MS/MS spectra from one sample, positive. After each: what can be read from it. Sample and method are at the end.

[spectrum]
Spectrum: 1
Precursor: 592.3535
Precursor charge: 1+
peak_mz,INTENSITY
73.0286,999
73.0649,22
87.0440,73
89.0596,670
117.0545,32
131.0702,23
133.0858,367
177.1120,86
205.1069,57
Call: Likely formula C25H50O14 ([M+NH4]+, ion C25H54NO14+). Likely class: Carboxylic acids and derivatives. Retention time: 3.2 min.
Annotated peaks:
73.0286 C3H5O2+
87.0440 C4H7O2+
89.0596 C4H9O2+
177.1120 C8H17O4+
205.1069 C9H17O5+
Possible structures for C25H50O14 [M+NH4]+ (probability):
O=COCCOCCOCCOCCOCCOCCOCCOCCOCCOCCOCCOCCO (in silico) (19%)
COC(=O)COCCOCCOCCOCCOCCOCCOCCOCCOCCOCCOCCO (5%)
O=C(O)CCOCCOCCOCCOCCOCCOCCOCCOCCOCCOCCOCCO (4%)
none of these (72%)

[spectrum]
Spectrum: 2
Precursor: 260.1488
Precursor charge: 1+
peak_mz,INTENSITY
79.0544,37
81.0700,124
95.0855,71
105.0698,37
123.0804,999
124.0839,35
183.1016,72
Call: Composition C12H22NO5+; not identified further. Retention time: 3.5 min.
Annotated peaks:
81.0700 C6H9+
95.0855 C7H11+
123.0804 C8H11O+
183.1016 C10H15O3+

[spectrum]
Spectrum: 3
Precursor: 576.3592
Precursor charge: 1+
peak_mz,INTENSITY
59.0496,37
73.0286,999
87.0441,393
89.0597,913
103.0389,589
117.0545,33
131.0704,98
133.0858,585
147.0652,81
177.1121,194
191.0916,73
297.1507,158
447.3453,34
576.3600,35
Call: Likely formula C25H50O13 ([M+NH4]+, ion C25H54NO13+). Retention time: 3.2 min.
Annotated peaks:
73.0286 C3H5O2+
87.0441 C4H7O2+
89.0597 C4H9O2+
103.0389 C4H7O3+
131.0704 C6H11O3+
147.0652 C6H11O4+
177.1121 C8H17O4+
191.0916 C8H15O5+
576.3600 C25H54NO13+ (precursor)
Possible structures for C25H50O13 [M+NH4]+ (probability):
CCOC(=O)CCOCCOCCOCCOCCOCCOCCOCCOCCOCCOCCO (34%)
CCOCCOCCOCCOCCOCCOCCOCCOCCOCCOCCOCC(=O)OC (6%)
none of these (60%)

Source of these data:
Organism: Homo sapiens
MS platform: Q Exactive
Study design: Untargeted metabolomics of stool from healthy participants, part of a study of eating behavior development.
Clinical group: healthy
Material: stool
Method: C18 RP-UHPLC, Q Exactive, positive mode
Extract: ethanol-water (9:1)
Project: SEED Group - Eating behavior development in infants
Tags: Metabolomics
